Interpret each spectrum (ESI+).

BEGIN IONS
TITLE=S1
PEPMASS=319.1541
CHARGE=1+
319.1546 100 precursor
301.1442 50 C18H21O4+ (loss of H2O)
273.1490 46 C17H21O3+ (loss of CH2O2)
213.1272 38 C15H17O+ (loss of C3H6O4)
255.1380 37 C17H19O2+ (loss of CH2O2 + H2O)
283.1695 28
227.1431 25 C16H19O+ (loss of C2H4O4)
171.1168 24 C13H15+ (loss of C5H8O5)
283.1331 24 C18H19O3+ (loss of 2 H2O)
157.1013 23 C12H13+ (loss of C6H10O5)
301.1804 23
197.1328 21 C15H17+ (loss of C3H6O5)
185.1326 20 C14H17+ (loss of C4H6O5)
145.1015 18 C11H13+ (loss of C7H10O5)
199.1121 17 C14H15O+ (loss of C4H8O4)
245.1535 17 C16H21O2+ (loss of C2H2O3)
259.1342 16
231.1380 16 C15H19O2+ (loss of C3H4O3)
159.1167 15 C12H15+ (loss of C6H8O5)
273.1847 14
241.1227 14 C16H17O2+ (loss of C2H6O3)
173.0963 14 C12H13O+ (loss of C6H10O4)
119.0856 14 C9H11+
211.1478 13 C16H19+ (loss of C2H4O5)
199.1482 13 C15H19+ (loss of C3H4O5)
201.0912 12 C13H13O2+ (loss of C5H10O3)
107.0857 12 C8H11+
255.1741 12
END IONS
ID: Ion formula C18H23O5+; adduct and structure open. (p = 1.00). tR 6.2 min.

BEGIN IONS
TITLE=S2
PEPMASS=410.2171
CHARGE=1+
375.1812 100 C21H27O6+ (loss of H2O + NH3)
375.1429 96
357.1702 81 C21H25O5+ (loss of 2 H2O + NH3)
393.1985 81
393.1459 73
329.1752 64 C20H25O4+ (loss of CH7NO3)
347.1504 52
347.1817 47
329.1382 45 C19H21O5+ (loss of C2H11NO2)
311.1646 35 C20H23O3+ (loss of CH9NO4)
269.1534 26 C18H21O2+ (loss of C3H11NO5)
333.1706 26 C19H25O5+ (loss of C2H7NO2)
301.1436 26 C18H21O4+ (loss of C3H11NO3)
283.1698 26 C19H23O2+ (loss of C2H9NO5)
315.1595 26 C19H23O4+ (loss of C2H9NO3)
333.1333 25 C18H21O6+ (loss of C3H11NO)
357.1322 25
339.1594 23 C21H23O4+ (loss of H9NO3)
255.1389 21
225.1276 21 C16H17O+ (loss of C5H15NO6)
311.1271 20 C19H19O4+ (loss of C2H13NO3)
287.1640 20 C18H23O3+ (loss of C3H9NO4)
287.1295 20
315.1229 19 C18H19O5+ (loss of C3H13NO2)
361.1278 19
119.0855 18 C9H11+
301.1801 18 C19H25O3+ (loss of C2H7NO4)
229.1224 18 C15H17O2+ (loss of C6H15NO5)
END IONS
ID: C21H32NO7+; most likely C21H28O7 as [M+NH4]+. No structure assigned. (p = 0.96). tR 6.5 min.

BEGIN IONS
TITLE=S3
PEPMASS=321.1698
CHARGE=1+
321.1702 100 precursor
303.1596 79 C18H23O4+ (loss of H2O)
257.1538 56 C17H21O2+ (loss of CH2O2 + H2O)
285.1487 54 C18H21O3+ (loss of 2 H2O)
275.1647 51 C17H23O3+ (loss of CH2O2)
159.1169 31 C12H15+ (loss of C6H10O5)
275.1285 31 C16H19O4+ (loss of C2H6O)
303.1232 28
215.1066 28 C14H15O2+ (loss of C4H10O3)
243.1382 28 C16H19O2+ (loss of C2H6O3)
229.1588 28 C16H21O+ (loss of C2H4O4)
215.1427 27 C15H19O+ (loss of C3H6O4)
201.1277 27 C14H17O+ (loss of C4H8O4)
145.1012 26 C11H13+ (loss of C7H12O5)
229.1226 26 C15H17O2+ (loss of C3H8O3)
171.1163 26 C13H15+ (loss of C5H10O5)
173.1327 25 C13H17+ (loss of C5H8O5)
157.1013 24 C12H13+ (loss of C6H12O5)
173.0963 24 C12H13O+ (loss of C6H12O4)
187.1115 23 C13H15O+ (loss of C5H10O4)
261.1494 22 C16H21O3+ (loss of C2H4O2)
219.1021 21 C13H15O3+ (loss of C5H10O2)
257.1171 20 C16H17O3+ (loss of C2H8O2)
107.0857 20 C8H11+
119.0857 20 C9H11+
175.1122 19 C12H15O+ (loss of C6H10O4)
161.0962 19 C11H13O+ (loss of C7H12O4)
211.1485 18 C16H19+ (loss of C2H6O5)
END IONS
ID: Ion formula C18H25O5+; adduct and structure open. (p = 1.00). tR 6.3 min.

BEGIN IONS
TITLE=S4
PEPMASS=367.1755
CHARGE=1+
303.1593 100 C18H23O4+ (loss of CH2O2 + H2O)
331.1543 74 C19H23O5+ (loss of 2 H2O)
349.1653 70 C19H25O6+ (loss of H2O)
285.1484 59 C18H21O3+ (loss of CH6O4)
321.1701 57 C18H25O5+ (loss of CH2O2)
257.1543 44 C17H21O2+ (loss of C2H6O5)
367.1729 41 precursor
350.1667 41
243.1383 40 C16H19O2+ (loss of C3H8O5)
289.1437 36 C17H21O4+ (loss of C2H6O3)
313.1435 36 C19H21O4+ (loss of 3 H2O)
201.1278 34 C14H17O+ (loss of C5H10O6)
271.1333 31 C17H19O3+ (loss of C2H8O4)
261.1487 31 C16H21O3+ (loss of C3H6O4)
215.1062 31 C14H15O2+ (loss of C5H12O5)
229.1226 30 C15H17O2+ (loss of C4H10O5)
332.1566 30
173.0961 29 C12H13O+ (loss of C7H14O6)
187.1116 29 C13H15O+ (loss of C6H12O6)
275.1613 28
175.1117 28 C12H15O+ (loss of C7H12O6)
303.1232 27 C17H19O5+ (loss of C2H8O2)
247.1327 27 C15H19O3+ (loss of C4H8O4)
133.1010 27 C10H13+
171.1170 26 C13H15+ (loss of C6H12O7)
203.1068 26 C13H15O2+ (loss of C6H12O5)
321.1327 26 C17H21O6+ (loss of C2H6O)
185.1330 25 C14H17+ (loss of C5H10O7)
END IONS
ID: Ion formula C19H27O7+; adduct and structure open. (p = 1.00). tR 6.2 min.

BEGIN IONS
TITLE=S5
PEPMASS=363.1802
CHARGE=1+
363.1819 100 precursor
345.1703 84 C20H25O5+ (loss of H2O)
299.1644 70 C19H23O3+ (loss of CH2O2 + H2O)
317.1750 56 C19H25O4+ (loss of CH2O2)
327.1595 48 C20H23O4+ (loss of 2 H2O)
271.1695 39 C18H23O2+ (loss of C2H4O4)
346.2032 38
281.1539 33 C19H21O2+ (loss of CH6O4)
285.1488 31 C18H21O3+ (loss of C2H6O3)
159.1169 30 C12H15+
257.1543 30 C17H21O2+ (loss of C3H6O4)
243.1384 28 C16H19O2+ (loss of C4H8O4)
253.1593 25 C18H21O+ (loss of C2H6O5)
119.0858 25 C9H11+
171.1171 24 C13H15+ (loss of C7H12O6)
239.1430 24 C17H19O+ (loss of C3H8O5)
345.1320 23
173.0960 21 C12H13O+ (loss of C8H14O5)
145.1012 21 C11H13+
197.1322 21 C15H17+ (loss of C5H10O6)
225.1280 20 C16H17O+ (loss of C4H10O5)
211.1478 20 C16H19+ (loss of C4H8O6)
157.1008 20 C12H13+
303.1590 20 C18H23O4+ (loss of C2H4O2)
229.1224 19 C15H17O2+ (loss of C5H10O4)
187.1124 19 C13H15O+ (loss of C7H12O5)
121.1014 18 C9H13+
299.1290 18 C18H19O4+ (loss of C2H8O2)
END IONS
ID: Ion formula C20H27O6+; adduct and structure open. (p = 1.00). tR 6.6 min.

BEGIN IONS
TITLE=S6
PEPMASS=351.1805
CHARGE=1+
333.1703 100 C19H25O5+ (loss of H2O)
287.1644 83 C18H23O3+ (loss of CH2O2 + H2O)
351.1822 82 precursor
315.1594 75 C19H23O4+ (loss of 2 H2O)
333.1332 71
305.1390 56 C17H21O5+ (loss of C2H6O)
287.1282 54 C17H19O4+ (loss of C2H8O2)
305.1749 47 C18H25O4+ (loss of CH2O2)
269.1534 45 C18H21O2+ (loss of CH6O4)
145.1014 39 C11H13+
159.1172 39 C12H15+ (loss of C7H12O6)
259.1336 38 C16H19O3+ (loss of C3H8O3)
171.1171 37 C13H15+ (loss of C6H12O6)
241.1224 36 C16H17O2+ (loss of C3H10O4)
199.1118 35 C14H15O+ (loss of C5H12O5)
245.1547 34 C16H21O2+ (loss of C3H6O4)
245.1174 34 C15H17O3+ (loss of C4H10O3)
243.1382 33 C16H19O2+ (loss of C3H8O4)
334.1698 33
185.1327 33 C14H17+ (loss of C5H10O6)
231.1379 33 C15H19O2+ (loss of C4H8O4)
273.1119 32 C16H17O4+ (loss of C3H10O2)
213.1275 32 C15H17O+ (loss of C4H10O5)
315.1228 32
227.1072 32
227.1424 31 C16H19O+ (loss of C3H8O5)
273.1476 30
187.1124 30 C13H15O+ (loss of C6H12O5)
END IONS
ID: C19H27O6+; most likely C19H26O6 as [M+H]+. No structure assigned. (p = 0.89). tR 6.1 min.

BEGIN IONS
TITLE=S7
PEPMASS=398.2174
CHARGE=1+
363.1808 100 C20H27O6+ (loss of H2O + NH3)
317.1742 67 C19H25O4+ (loss of CH7NO3)
345.1701 65 C20H25O5+ (loss of 2 H2O + NH3)
381.1922 25 C20H29O7+ (loss of NH3)
299.1645 24 C19H23O3+ (loss of CH9NO4)
255.1749 21 C18H23O+ (loss of C2H9NO6)
273.1850 19 C18H25O2+ (loss of C2H7NO5)
363.1425 19
261.1122 19
271.1696 18 C18H23O2+ (loss of C2H9NO5)
381.1531 16
101.0599 15 C5H9O2+
335.1490 15 C18H23O6+ (loss of C2H9NO)
253.1587 14 C18H21O+ (loss of C2H11NO6)
335.1859 13 C19H27O5+ (loss of CH5NO2)
317.1389 12 C18H21O5+ (loss of C2H11NO2)
217.1230 12 C14H17O2+ (loss of C6H15NO5)
321.1700 12 C18H25O5+ (loss of C2H7NO2)
257.1535 10 C17H21O2+ (loss of C3H11NO5)
215.1078 9 C14H15O2+ (loss of C6H17NO5)
225.1638 9 C17H21+ (loss of C3H11NO7)
289.1802 8 C18H25O3+ (loss of C2H7NO4)
231.1378 8 C15H19O2+ (loss of C5H13NO5)
357.1662 8
345.1329 8
173.0962 8 C12H13O+
281.1550 8
171.1171 7 C13H15+
END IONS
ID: C20H32NO7+; most likely C20H28O7 as [M+NH4]+. No structure assigned. (p = 0.99). tR 6.6 min.

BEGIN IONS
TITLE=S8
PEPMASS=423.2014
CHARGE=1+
359.1858 100 C21H27O5+ (loss of CH2O2 + H2O)
341.1748 79 C21H25O4+ (loss of CH6O4)
387.1813 77 C22H27O6+ (loss of 2 H2O)
405.1973 72
369.1700 59 C22H25O5+ (loss of 3 H2O)
405.1534 54
406.1980 52 C22H30O7+•
359.1478 52
145.1011 50 C11H13+
313.1799 48 C20H25O3+ (loss of C2H6O5)
241.1218 47 C16H17O2+ (loss of C6H14O6)
107.0856 45 C8H11+
171.1171 42 C13H15+
327.1595 42 C20H23O4+ (loss of C2H8O4)
317.1752 40 C19H25O4+ (loss of C3H6O4)
363.1816 40 C20H27O6+ (loss of C2H4O2)
295.1694 40 C20H23O2+ (loss of C2H8O6)
345.1702 40 C20H25O5+ (loss of C2H6O3)
225.1274 39 C16H17O+ (loss of C6H14O7)
313.1437 39 C19H21O4+ (loss of C3H10O4)
159.0807 38 C11H11O+
388.1855 38
243.1380 38 C16H19O2+ (loss of C6H12O6)
119.0858 38 C9H11+
137.0963 38 C9H13O+
133.1013 37 C10H13+
331.1537 36 C19H23O5+ (loss of C3H8O3)
121.1013 36 C9H13+
END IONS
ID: Ion formula C22H31O8+; adduct and structure open. This ion alone may not settle the call. (p = 0.97). tR 6.5 min.

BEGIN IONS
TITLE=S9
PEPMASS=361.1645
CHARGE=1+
361.1643 100 precursor
343.1545 42 C20H23O5+ (loss of H2O)
315.1593 40 C19H23O4+ (loss of CH2O2)
297.1488 33 C19H21O3+ (loss of CH2O2 + H2O)
343.1910 25
269.1538 24 C18H21O2+ (loss of C2H4O4)
325.1426 20
255.1393 16
107.0856 16 C8H11+
315.1958 14
171.1168 14 C13H15+ (loss of C7H10O6)
283.1335 13 C18H19O3+ (loss of C2H6O3)
299.1629 13
297.1847 13
223.1484 13 C17H19+ (loss of C3H6O6)
157.1012 13 C12H13+
197.1326 12 C15H17+ (loss of C5H8O6)
279.1380 12 C19H19O2+ (loss of CH6O4)
301.1441 11 C18H21O4+ (loss of C2H4O2)
241.1223 11 C16H17O2+ (loss of C4H8O4)
209.1325 11 C16H17+ (loss of C4H8O6)
251.1432 11 C18H19O+ (loss of C2H6O5)
183.1170 11 C14H15+ (loss of C6H10O6)
159.1173 10 C12H15+
227.1432 10 C16H19O+ (loss of C4H6O5)
237.1273 10 C17H17O+ (loss of C3H8O5)
213.1276 10 C15H17O+ (loss of C5H8O5)
109.0650 10 C7H9O+
END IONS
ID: Ion formula C20H25O6+; adduct and structure open. (p = 1.00). tR 6.5 min.

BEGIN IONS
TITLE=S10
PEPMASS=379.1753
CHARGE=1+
361.1642 100 C20H25O6+ (loss of H2O)
315.1595 99 C19H23O4+ (loss of CH2O2 + H2O)
379.1752 86 precursor
269.1541 76 C18H21O2+ (loss of C2H6O5)
297.1492 57 C19H21O3+ (loss of CH6O4)
333.1700 55 C19H25O5+ (loss of CH2O2)
343.1546 53 C20H23O5+ (loss of 2 H2O)
287.1645 45 C18H23O3+ (loss of C2H4O4)
273.1488 31 C17H21O3+ (loss of C3H6O4)
255.1385 28 C17H19O2+ (loss of C3H8O5)
223.1486 28 C17H19+ (loss of C3H8O7)
157.1015 26 C12H13+
251.1438 25 C18H19O+ (loss of C2H8O6)
171.1171 24 C13H15+
301.1438 24 C18H21O4+ (loss of C2H6O3)
319.1545 23 C18H23O5+ (loss of C2H4O2)
241.1598 23 C17H21O+ (loss of C3H6O6)
213.1276 22 C15H17O+ (loss of C5H10O6)
283.1333 22 C18H19O3+ (loss of C2H8O4)
105.0697 20 C8H9+
109.0650 20 C7H9O+
145.1013 20 C11H13+
159.1168 20 C12H15+
241.1227 20 C16H17O2+ (loss of C4H10O5)
217.1221 20 C14H17O2+ (loss of C6H10O5)
173.0968 19 C12H13O+
185.1324 19 C14H17+ (loss of C6H10O7)
343.1913 18
END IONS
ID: Ion formula C20H27O7+; adduct and structure open. (p = 1.00). tR 6.4 min.

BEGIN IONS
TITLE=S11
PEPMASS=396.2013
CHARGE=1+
361.1653 100 C20H25O6+ (loss of H2O + NH3)
379.1761 63 C20H27O7+ (loss of NH3)
315.1593 50 C19H23O4+ (loss of CH7NO3)
343.1543 43 C20H23O5+ (loss of 2 H2O + NH3)
333.1701 38 C19H25O5+ (loss of CH5NO2)
297.1488 21 C19H21O3+ (loss of CH9NO4)
319.1544 17 C18H23O5+ (loss of C2H7NO2)
361.1271 17
269.1541 16 C18H21O2+ (loss of C2H9NO5)
301.1437 16 C18H21O4+ (loss of C2H9NO3)
255.1387 16 C17H19O2+ (loss of C3H11NO5)
325.1451 15
333.1326 15 C18H21O6+ (loss of C2H9NO)
287.1638 15 C18H23O3+ (loss of C2H7NO4)
271.1698 14 C18H23O2+ (loss of C2H7NO5)
273.1489 14 C17H21O3+ (loss of C3H9NO4)
379.1367 13
343.1914 13
283.1319 13
361.2017 12
259.1325 12 C16H19O3+ (loss of C4H11NO4)
347.1497 11 C19H23O6+ (loss of CH7NO)
159.1169 11 C12H15+
213.1277 9 C15H17O+ (loss of C5H13NO6)
161.0961 9 C11H13O+
299.1639 9 C19H23O3+ (loss of CH7NO4)
355.1538 9
171.1167 9 C13H15+
END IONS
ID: C20H30NO7+; most likely C20H26O7 as [M+NH4]+. No structure assigned. (p = 0.97). tR 6.6 min.

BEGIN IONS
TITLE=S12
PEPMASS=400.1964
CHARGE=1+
365.1594 100 C19H25O7+ (loss of H2O + NH3)
347.1489 59 C19H23O6+ (loss of 2 H2O + NH3)
319.1542 59 C18H23O5+ (loss of CH7NO3)
337.1650 49 C18H25O6+ (loss of CH5NO2)
301.1435 46 C18H21O4+ (loss of CH9NO4)
383.1708 44 C19H27O8+ (loss of NH3)
359.1473 33
273.1492 32 C17H21O3+ (loss of C2H9NO5)
305.1394 30 C17H21O5+ (loss of C2H9NO3)
287.1279 22 C17H19O4+ (loss of C2H11NO4)
329.1384 21 C19H21O5+ (loss of H9NO3)
291.1591 21 C17H23O4+ (loss of C2H7NO4)
259.1331 21 C16H19O3+ (loss of C3H11NO5)
323.1488 20 C17H23O6+ (loss of C2H7NO2)
351.1438 19 C18H23O7+ (loss of CH7NO)
217.1234 18 C14H17O2+ (loss of C5H13NO6)
231.1384 17 C15H19O2+ (loss of C4H11NO6)
241.1232 17 C16H17O2+ (loss of C3H13NO6)
301.1791 17
245.1172 16
277.1436 15 C16H21O4+ (loss of C3H9NO4)
329.1752 15
347.1865 15
203.1072 15 C13H15O2+ (loss of C6H15NO6)
283.1332 15 C18H19O3+ (loss of CH11NO5)
319.1176 14 C17H19O6+ (loss of C2H11NO2)
383.1304 14
187.1119 13 C13H15O+
END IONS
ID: C19H30NO8+; most likely C19H26O8 as [M+NH4]+. No structure assigned. (p = 0.95). tR 6.0 min.

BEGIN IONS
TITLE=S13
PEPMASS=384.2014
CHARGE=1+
349.1650 100 C19H25O6+ (loss of H2O + NH3)
303.1590 74 C18H23O4+ (loss of CH7NO3)
117.0911 72 C6H13O2+
367.1758 68 C19H27O7+ (loss of NH3)
321.1700 57 C18H25O5+ (loss of CH5NO2)
331.1542 53 C19H23O5+ (loss of 2 H2O + NH3)
285.1490 38 C18H21O3+ (loss of CH9NO4)
349.1279 36
367.1376 27
175.1336 27 C9H19O3+
257.1540 26 C17H21O2+ (loss of C2H9NO5)
289.1437 24 C17H21O4+ (loss of C2H9NO3)
243.1371 22
307.1541 21 C17H23O5+ (loss of C2H7NO2)
343.1537 20
331.1905 19
313.1440 18 C19H21O4+ (loss of H9NO3)
275.1642 18 C17H23O3+ (loss of C2H7NO4)
321.1340 18 C17H21O6+ (loss of C2H9NO)
259.1699 16 C17H23O2+ (loss of C2H7NO5)
201.1275 15 C14H17O+ (loss of C5H13NO6)
384.2040 15 precursor
261.1494 15 C16H21O3+ (loss of C3H9NO4)
119.0854 13 C9H11+
367.2702 13
271.1329 13 C17H19O3+ (loss of C2H11NO4)
275.1284 13 C16H19O4+ (loss of C3H11NO3)
145.1015 13 C11H13+
END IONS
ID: C19H30NO7+; most likely C19H26O7 as [M+NH4]+. No structure assigned. (p = 0.94). tR 6.4 min.

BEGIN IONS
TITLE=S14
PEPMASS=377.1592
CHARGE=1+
377.1583 100 precursor
359.1489 34 C20H23O6+ (loss of H2O)
331.1543 26 C19H23O5+ (loss of CH2O2)
313.1436 25 C19H21O4+ (loss of CH2O2 + H2O)
359.1872 20
341.1382 17 C20H21O5+ (loss of 2 H2O)
341.1756 17
313.1804 15
267.1384 15 C18H19O2+ (loss of C2H6O5)
285.1485 15 C18H21O3+ (loss of C2H4O4)
299.1287 14 C18H19O4+ (loss of C2H6O3)
271.1336 13 C17H19O3+ (loss of C3H6O4)
243.1388 11 C16H19O2+ (loss of C4H6O5)
295.1331 11 C19H19O3+ (loss of CH6O4)
253.1221 11 C17H17O2+ (loss of C3H8O5)
239.1433 11 C17H19O+ (loss of C3H6O6)
211.1488 10 C16H19+ (loss of C4H6O7)
157.1020 10 C12H13+
183.1163 9 C14H15+ (loss of C6H10O7)
225.1274 9 C16H17O+ (loss of C4H8O6)
295.1697 9
145.1011 9 C11H13+
197.1322 9 C15H17+ (loss of C5H8O7)
119.0857 9 C9H11+
269.1547 9 C18H21O2+ (loss of C2H4O5)
229.1220 9 C15H17O2+ (loss of C5H8O5)
211.1124 9 C15H15O+ (loss of C5H10O6)
173.0959 9 C12H13O+
END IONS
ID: Ion formula C20H25O7+; adduct and structure open. (p = 1.00). tR 6.1 min.

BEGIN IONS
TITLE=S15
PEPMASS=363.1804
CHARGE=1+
363.1821 100 precursor
345.1708 79 C20H25O5+ (loss of H2O)
299.1646 74 C19H23O3+ (loss of CH2O2 + H2O)
327.1595 59 C20H23O4+ (loss of 2 H2O)
317.1388 46 C18H21O5+ (loss of C2H6O)
345.1329 45
281.1538 39 C19H21O2+ (loss of CH6O4)
317.1753 37 C19H25O4+ (loss of CH2O2)
271.1669 35
303.1597 35 C18H23O4+ (loss of C2H4O2)
257.1536 35 C17H21O2+ (loss of C3H6O4)
239.1441 34 C17H19O+ (loss of C3H8O5)
271.1333 34 C17H19O3+ (loss of C3H8O3)
299.1286 32 C18H19O4+ (loss of C2H8O2)
285.1492 30 C18H21O3+ (loss of C2H6O3)
229.1229 27 C15H17O2+ (loss of C5H10O4)
215.1065 26 C14H15O2+ (loss of C6H12O4)
243.1375 25 C16H19O2+ (loss of C4H8O4)
211.1485 24 C16H19+ (loss of C4H8O6)
225.1283 23 C16H17O+ (loss of C4H10O5)
197.1324 23 C15H17+ (loss of C5H10O6)
257.1170 22 C16H17O3+ (loss of C4H10O3)
183.1172 22 C14H15+ (loss of C6H12O6)
157.1010 21 C12H13+
253.1584 21 C18H21O+ (loss of C2H6O5)
187.1117 21 C13H15O+ (loss of C7H12O5)
199.1116 21 C14H15O+ (loss of C6H12O5)
185.1327 21 C14H17+ (loss of C6H10O6)
END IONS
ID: Ion formula C20H27O6+; adduct and structure open. (p = 1.00). tR 6.1 min.

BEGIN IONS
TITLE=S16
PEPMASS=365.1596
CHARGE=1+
365.1591 100 precursor
347.1490 83 C19H23O6+ (loss of H2O)
301.1435 72 C18H21O4+ (loss of CH2O2 + H2O)
319.1548 61 C18H23O5+ (loss of CH2O2)
347.1871 50
329.1387 47 C19H21O5+ (loss of 2 H2O)
301.1795 47
273.1488 45 C17H21O3+ (loss of C2H4O4)
283.1331 43 C18H19O3+ (loss of CH6O4)
283.1693 38
329.1757 38
255.1381 37 C17H19O2+ (loss of C2H6O5)
259.1335 35 C16H19O3+ (loss of C3H6O4)
171.1171 32 C13H15+ (loss of C6H10O7)
241.1217 32 C16H17O2+ (loss of C3H8O5)
213.1279 30 C15H17O+ (loss of C4H8O6)
257.1539 28 C17H21O2+ (loss of C2H4O5)
119.0858 27 C9H11+
305.1389 25 C17H21O5+ (loss of C2H4O2)
199.1126 25 C14H15O+ (loss of C5H10O6)
287.1283 25 C17H19O4+ (loss of C2H6O3)
231.1378 25 C15H19O2+ (loss of C4H6O5)
245.1535 25 C16H21O2+ (loss of C3H4O5)
227.1431 24 C16H19O+ (loss of C3H6O6)
145.1014 23 C11H13+
81.0702 23 C6H9+
203.1065 22 C13H15O2+ (loss of C6H10O5)
185.1324 22 C14H17+ (loss of C5H8O7)
END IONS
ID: Ion formula C19H25O7+; adduct and structure open. (p = 1.00). tR 6.2 min.

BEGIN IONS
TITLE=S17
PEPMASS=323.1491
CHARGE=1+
323.1494 100 precursor
305.1391 87 C17H21O5+ (loss of H2O)
259.1332 70 C16H19O3+ (loss of CH2O2 + H2O)
277.1438 58 C16H21O4+ (loss of CH2O2)
231.1384 50 C15H19O2+ (loss of C2H4O4)
287.1285 49 C17H19O4+ (loss of 2 H2O)
217.1229 45 C14H17O2+ (loss of C3H6O4)
305.1762 40
287.1642 39
171.1169 33 C13H15+ (loss of C4H8O6)
175.1122 32 C12H15O+ (loss of C5H8O5)
159.1167 30 C12H15+ (loss of C5H8O6)
203.1070 29 C13H15O2+ (loss of C4H8O4)
259.1707 29
245.1176 28 C15H17O3+ (loss of C2H6O3)
213.1273 27 C15H17O+ (loss of C2H6O5)
189.1275 26 C13H17O+ (loss of C4H6O5)
145.1013 26 C11H13+ (loss of C6H10O6)
119.0857 24 C9H11+
133.1013 24 C10H13+ (loss of C7H10O6)
185.1328 24 C14H17+ (loss of C3H6O6)
173.1330 24 C13H17+ (loss of C4H6O6)
241.1232 23 C16H17O2+ (loss of CH6O4)
173.0965 23 C12H13O+ (loss of C5H10O5)
123.0805 22 C8H11O+
107.0858 22 C8H11+
109.0649 22 C7H9O+
199.1114 21 C14H15O+ (loss of C3H8O5)
END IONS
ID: Ion formula C17H23O6+; adduct and structure open. (p = 1.00). tR 6.1 min.

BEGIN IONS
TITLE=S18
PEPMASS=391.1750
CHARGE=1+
149.0235 100 C8H5O3+
391.1753 35 precursor
373.1636 16
327.1594 14 C20H23O4+ (loss of CH2O2 + H2O)
167.0340 9 C8H7O4+
355.1548 9 C21H23O5+ (loss of 2 H2O)
285.1486 8 C18H21O3+ (loss of C3H6O4)
281.1533 7 C19H21O2+ (loss of C2H6O5)
299.1646 7 C19H23O3+ (loss of C2H4O4)
309.1492 7 C20H21O3+ (loss of CH6O4)
345.1695 6 C20H25O5+ (loss of CH2O2)
313.1445 6 C19H21O4+ (loss of C2H6O3)
239.1426 6 C17H19O+ (loss of C4H8O6)
267.1385 6 C18H19O2+ (loss of C3H8O5)
145.1017 5 C11H13+
157.1013 5 C12H13+
327.1967 5
195.1168 5 C15H15+ (loss of C6H12O7)
203.1070 5 C13H15O2+ (loss of C8H12O5)
373.2027 5
355.1921 5
171.1169 5 C13H15+
173.0964 5 C12H13O+
241.1228 5 C16H17O2+ (loss of C5H10O5)
105.0700 5 C8H9+
283.1696 5 C19H23O2+ (loss of C2H4O5)
183.1172 4 C14H15+
243.1377 4 C16H19O2+ (loss of C5H8O5)
END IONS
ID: Ion formula C21H27O7+; adduct and structure open. (p = 0.99). tR 6.3 min.

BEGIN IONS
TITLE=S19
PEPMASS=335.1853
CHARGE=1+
317.1751 100 C19H25O4+ (loss of H2O)
335.1862 77 precursor
317.1384 64
299.1645 54 C19H23O3+ (loss of 2 H2O)
289.1438 50 C17H21O4+ (loss of C2H6O)
271.1696 47 C18H23O2+ (loss of CH2O2 + H2O)
271.1333 43 C17H19O3+ (loss of C2H8O2)
289.1801 39 C18H25O3+ (loss of CH2O2)
243.1380 35 C16H19O2+ (loss of C3H8O3)
229.1224 28 C15H17O2+ (loss of C4H10O3)
187.1118 27 C13H15O+ (loss of C6H12O4)
185.1326 27 C14H17+ (loss of C5H10O5)
159.1173 26 C12H15+ (loss of C7H12O5)
299.1286 26
215.1436 23 C15H19O+ (loss of C4H8O4)
171.1170 23 C13H15+ (loss of C6H12O5)
275.1288 22 C16H19O4+ (loss of C3H8O)
107.0857 22 C8H11+
145.1013 21 C11H13+ (loss of C8H14O5)
227.1436 21 C16H19O+ (loss of C3H8O4)
157.1017 21 C12H13+ (loss of C7H14O5)
173.1325 20 C13H17+ (loss of C6H10O5)
257.1543 20 C17H21O2+ (loss of C2H6O3)
119.0855 20 C9H11+
225.1283 20 C16H17O+ (loss of C3H10O4)
147.1172 20 C11H15+ (loss of C8H12O5)
215.1069 20 C14H15O2+ (loss of C5H12O3)
183.1169 20 C14H15+ (loss of C5H12O5)
END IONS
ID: Ion formula C19H27O5+; adduct and structure open. (p = 1.00). tR 6.6 min.

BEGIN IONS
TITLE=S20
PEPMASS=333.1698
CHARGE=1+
315.1594 100 C19H23O4+ (loss of H2O)
333.1710 66 precursor
287.1645 50 C18H23O3+ (loss of CH2O2)
269.1537 35 C18H21O2+ (loss of CH2O2 + H2O)
315.1230 25
297.1489 20 C19H21O3+ (loss of 2 H2O)
227.1431 19 C16H19O+ (loss of C3H6O4)
287.1285 18 C17H19O4+ (loss of C2H6O)
243.1376 16 C16H19O2+ (loss of C3H6O3)
241.1593 16 C17H21O+ (loss of C2H4O4)
187.1120 16 C13H15O+ (loss of C6H10O4)
269.1172 15 C17H17O3+ (loss of C2H8O2)
273.1492 15 C17H21O3+ (loss of C2H4O2)
255.1380 14 C17H19O2+ (loss of C2H6O3)
171.1168 14 C13H15+ (loss of C6H10O5)
83.0491 13 C5H7O+
157.1009 13 C12H13+ (loss of C7H12O5)
191.1070 12 C12H15O2+ (loss of C7H10O3)
245.1539 11 C16H21O2+ (loss of C3H4O3)
145.1017 11 C11H13+ (loss of C8H12O5)
271.1695 11 C18H23O2+ (loss of CH2O3)
119.0857 11 C9H11+
227.1075 11 C15H15O2+ (loss of C4H10O3)
213.1281 11 C15H17O+ (loss of C4H8O4)
107.0854 11 C8H11+
143.0854 11 C11H11+ (loss of C8H14O5)
109.0650 11 C7H9O+
173.0961 10 C12H13O+ (loss of C7H12O4)
END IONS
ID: Ion formula C19H25O5+; adduct and structure open. (p = 1.00). tR 6.2 min.

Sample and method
Acquired on: Q Exactive
Study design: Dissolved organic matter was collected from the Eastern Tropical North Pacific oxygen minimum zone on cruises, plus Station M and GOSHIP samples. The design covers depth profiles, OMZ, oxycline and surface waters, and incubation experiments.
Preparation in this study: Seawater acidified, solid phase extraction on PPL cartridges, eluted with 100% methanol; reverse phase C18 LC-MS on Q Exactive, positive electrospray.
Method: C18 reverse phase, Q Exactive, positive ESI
Run type: pooled QC
Data set: Lab ETNP 2017 and 2018
MassIVE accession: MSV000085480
